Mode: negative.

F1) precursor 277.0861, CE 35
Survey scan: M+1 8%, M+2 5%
79.8699[12]; 128.0155[13]; 128.0348[100] <C5H6NO3->; 148.0430[27] <C5H10NO2S->; 148.8061[30];
148.8139[20]; 148.8212[12]; 241.0644[14] <C10H13N2O3S->; 259.0753[15] <C10H15N2O4S->; 260.3144[13]
Result: Composition C10H17N2O5S-; not identified further. Class: Carboxylic acids and derivatives. Retention 4.5 min.

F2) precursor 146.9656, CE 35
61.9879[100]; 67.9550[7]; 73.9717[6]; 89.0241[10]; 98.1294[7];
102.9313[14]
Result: Unassigned. Retention 4.7 min.

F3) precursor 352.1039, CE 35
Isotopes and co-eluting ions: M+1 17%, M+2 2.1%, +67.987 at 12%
75.0082[14] <C2H3O3->; 85.0289[39] <C4H5O2->; 99.0082[17] <C4H3O3->; 113.0239[54] <C5H5O3->; 131.0372[16] <C8H5NO-•>;
146.0603[42] <C9H8NO->; 146.9604[15]; 176.0710[100] <C10H10NO2->; 208.0431[15]; 352.1025[84] <C16H18NO8- (precursor)>
Result: C16H18NO8-; most likely C16H19NO8 as [M-H]-. No structure assigned. Retention 5.2 min.
Ranked candidates for C16H19NO8 [M-H]-: 0.13 O=C(O)C1OC(Oc2ccc3[nH]cc(CCO)c3c2)C(O)C(O)C1O; 0.87 something else

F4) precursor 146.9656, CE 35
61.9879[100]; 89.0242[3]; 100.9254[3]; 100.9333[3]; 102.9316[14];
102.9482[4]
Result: Unassigned. Retention 5.2 min.

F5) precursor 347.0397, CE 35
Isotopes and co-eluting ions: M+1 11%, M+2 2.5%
64.0016[4]; 78.9586[100] <O3P->; 96.9692[47] <H2O4P->; 135.0309[25] <C5H3N4O->; 182.9407[4];
185.9838[4]; 211.0004[22] <C5H8O7P->; 244.7509[4]; 328.4001[4]; 347.0387[45] <C10H12N4O8P- (precursor)>
Result: Composition C10H12N4O8P-; not identified further. Class: Purine nucleotides. Retention 5.3 min.

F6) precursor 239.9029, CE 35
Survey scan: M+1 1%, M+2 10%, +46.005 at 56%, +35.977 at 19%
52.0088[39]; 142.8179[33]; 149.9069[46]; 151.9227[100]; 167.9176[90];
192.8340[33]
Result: Not annotated. Retention 5.8 min.

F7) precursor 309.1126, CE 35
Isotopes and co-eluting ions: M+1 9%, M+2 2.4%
71.0496[9] <C4H7O->; 87.0085[8] <C3H3O3->; 87.0556[5] <C3H7N2O->; 104.9534[9]; 116.9278[8];
117.9280[8]; 146.0816[100] <C6H12NO3->; 217.1187[22] <C9H17N2O4->; 272.9757[9]; 309.1120[71] <C11H21N2O6S- (precursor)>
Result: C11H21N2O6S-; most likely C11H22N2O6S as [M-H]-. No structure assigned. Class: Carboxylic acids and derivatives. Retention 5.9 min.
Ranked candidates for C11H22N2O6S [M-H]-: 0.23 CC(C)(CO)C(O)C(=O)NCCC(=O)NCCS(=O)O (in silico); 0.77 something else

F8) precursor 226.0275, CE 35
91.9117[100]; 92.9194[16]; 123.8435[4]; 135.9013[79]; 136.9089[6];
146.0237[12]; 147.0319[78] <C8H5NO2-•>; 148.8101[9]; 160.0396[24] <C9H6NO2->; 190.0503[100] <C10H8NO3->
Result: Composition C10H9ClNO3-; not identified further. Retention 6.0 min.

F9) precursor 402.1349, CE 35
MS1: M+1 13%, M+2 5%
114.0553[8] <C5H8NO2->; 129.9749[3]; 141.0659[8] <C6H9N2O2->; 189.0692[100]; 287.0694[21] <C11H15N2O5S->
Result: C16H24N3O7S-; most likely C16H25N3O7S as [M-H]-. No structure assigned. Class: Carboxylic acids and derivatives. Retention 7.0 min.
Ranked candidates for C16H25N3O7S [M-H]-: 0.23 CSCCC(NC(C)=O)C(=O)NC(CC(=O)O)C(=O)N1CCCC1C(=O)O (in silico); 0.77 something else

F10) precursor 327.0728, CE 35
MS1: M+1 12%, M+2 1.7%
85.0289[44] <C4H5O2->; 92.0261[14] <C6H4O-•>; 95.0132[19] <C5H3O2->; 99.0081[14] <C4H3O3->; 102.9480[38];
113.0236[61] <C5H5O3->; 136.0156[15] <C7H4O3-•>; 146.9376[34]; 151.0390[100] <C8H7O3->; 190.9271[13]
Result: C14H15O9-; most likely C14H16O9 as [M-H]-. No structure assigned. Class: Organooxygen compounds. Retention 7.2 min.
Ranked candidates for C14H16O9 [M-H]-: 0.15 COC(=O)c1ccc(OC2OC(C(=O)O)C(O)C(O)C2O)cc1 (in silico); 0.05 COC(=O)c1cccc(OC2OC(C(=O)O)C(O)C(O)C2O)c1 (in silico); 0.80 something else

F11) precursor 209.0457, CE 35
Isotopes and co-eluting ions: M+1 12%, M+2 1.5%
72.9924[18] <C2HO3->; 75.9897[8]; 119.0495[11] <C8H7O->; 147.0439[30] <C9H7O2->; 148.8106[12];
148.8195[9]; 178.9095[18]; 191.0337[100] <C10H7O4->; 209.0446[56] <C10H9O5- (precursor)>
Result: C10H9O5-; most likely C10H10O5 as [M-H]-. No structure assigned. Retention 7.4 min.
Ranked candidates for C10H10O5 [M-H]-: 0.07 Cerberic acid B, O=C(O)c1cccc(CC(O)C(=O)O)c1; 0.03 4-(2-carboxy-2-hydroxyethyl)benzoic acid, O=C(O)c1ccc(CC(O)C(=O)O)cc1 (in silico); 0.90 something else

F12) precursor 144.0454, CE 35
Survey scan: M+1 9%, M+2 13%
63.9663[1]; 112.0655[1]; 116.0495[3] <C8H6N->; 126.0338[2]; 144.0445[100] <C9H6NO- (precursor)>
Result: C9H6NO-; most likely C9H7NO as [M-H]-. No structure assigned. Retention 7.4 min.
Ranked candidates for C9H7NO [M-H]-: 0.42 Indole-3-carboxaldehyde, O=Cc1c[nH]c2ccccc12; 0.58 something else

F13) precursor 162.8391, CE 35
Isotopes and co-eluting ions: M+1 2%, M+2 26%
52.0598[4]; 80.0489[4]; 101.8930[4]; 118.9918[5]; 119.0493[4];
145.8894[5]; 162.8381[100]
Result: Unknown. Retention 7.5 min.

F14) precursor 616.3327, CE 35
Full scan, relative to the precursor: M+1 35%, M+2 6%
186.1237[5] <C8H16N3O2->; 210.1236[25] <C10H16N3O2->; 226.1548[6] <C11H20N3O2->; 228.1341[22] <C10H18N3O3->; 499.2864[15] <C22H39N6O7->;
525.2653[32] <C23H37N6O8->; 542.2910[9] <C23H40N7O8->; 572.3018[9] <C24H42N7O9->; 599.3015[8] <C26H43N6O10->; 616.3282[100] <C26H46N7O10- (precursor)>
Result: C26H46N7O10-; most likely C26H47N7O10 as [M-H]-. No structure assigned. Retention 7.9 min.

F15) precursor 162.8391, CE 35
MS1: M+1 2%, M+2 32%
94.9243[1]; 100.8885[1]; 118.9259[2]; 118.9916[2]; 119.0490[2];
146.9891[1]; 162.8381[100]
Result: Unknown. Retention 8.1 min.

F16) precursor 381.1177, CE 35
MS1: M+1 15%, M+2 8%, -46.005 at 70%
158.0275[10] <C6H8NO2S->; 163.0870[22] <C9H11N2O->; 196.0430[43] <C9H10NO2S->; 211.0905[14] <C10H15N2OS->; 259.0934[20];
261.0728[8] <C10H17N2O2S2->; 269.0016[14]; 293.0987[10] <C11H21N2O3S2->; 303.0834[54] <C12H19N2O3S2->; 335.1096[100] <C13H23N2O4S2->
Result: Composition C14H25N2O6S2-; not identified further. Retention 8.3 min.

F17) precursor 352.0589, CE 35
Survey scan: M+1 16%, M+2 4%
147.0016[11]; 174.9965[5]; 195.0027[7]; 214.0012[35] <C8H4F2N2OS-•>; 215.0089[100] <C8H5F2N2OS- (*Sc1nc2ccc(OC(F)F)cc2[nH]1)>;
303.0452[11] <C14H7F2N3O3-•>; 352.0563[47] <C15H12F2N3O3S- (precursor)>
Result: Level 2: 4'-O-Demethyl pantoprazole sulfide | C15H13F2N3O3S | [M-H]- | c1(SCc2[nH]ccc(=O)c2OC)nc2ccc(OC(F)F)cc2[nH]1. Retention 8.5 min.

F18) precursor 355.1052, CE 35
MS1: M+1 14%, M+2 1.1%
71.0134[9] <C3H3O2->; 85.0291[45] <C4H5O2->; 92.0263[13] <C6H4O-•>; 95.0134[18] <C5H3O2->; 99.0083[18] <C4H3O3->;
113.0239[61] <C5H5O3->; 136.0160[11] <C7H4O3-•>; 137.0238[12] <C7H5O3->; 175.0242[8] <C6H7O6->; 179.0707[100] <C10H11O3->
Result: C16H19O9-; most likely C16H20O9 as [M-H]-. No structure assigned. Class: Organooxygen compounds. Retention 8.7 min.
Ranked candidates for C16H20O9 [M-H]-: 0.15 CCCOC(=O)c1ccc(OC2OC(C(=O)O)C(O)C(O)C2O)cc1 (in silico); 0.03 CC(C)OC(=O)c1ccc(OC2OC(C(=O)O)C(O)C(O)C2O)cc1 (in silico); 0.82 something else

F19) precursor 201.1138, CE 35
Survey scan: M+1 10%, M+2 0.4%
111.0808[5] <C7H11O->; 139.1122[100] <C9H15O->; 183.1021[16] <C10H15O3->; 201.1125[72] <C10H17O4- (precursor)>
Result: C10H17O4-; most likely C10H18O4 as [M-H]-. No structure assigned. Retention 8.9 min.
Ranked candidates for C10H18O4 [M-H]-: 0.16 Sebacic acid, O=C(O)CCCCCCCCC(=O)O; 0.84 something else

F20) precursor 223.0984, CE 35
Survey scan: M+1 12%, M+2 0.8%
101.9404[4]; 138.0276[4]; 149.0963[6] <C10H13O->; 154.9896[4]; 173.0336[4];
177.0916[6] <C11H13O2->; 178.0993[4] <C11H14O2-•>; 178.9994[4]; 179.1072[29] <C11H15O2->; 223.0968[100] <C12H15O4- (precursor)>
Result: Composition C12H15O4-; not identified further. Retention 9.0 min.

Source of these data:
Organism or sample type: Homo sapiens
Mass spectrometer: Thermo Fusion Tribrid Orbitrap
Preparation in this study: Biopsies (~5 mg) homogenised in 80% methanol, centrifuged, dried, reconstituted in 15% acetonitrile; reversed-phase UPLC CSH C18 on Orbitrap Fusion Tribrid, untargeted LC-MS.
Sample: material: colon biopsy; treatment: none (non-IBD control); clinical group: non-IBD control; factor: Control; chromatography: Reversed phase; ACQUITY UPLC CSH C18 (100 x 1 mm, 1.7 um)
Data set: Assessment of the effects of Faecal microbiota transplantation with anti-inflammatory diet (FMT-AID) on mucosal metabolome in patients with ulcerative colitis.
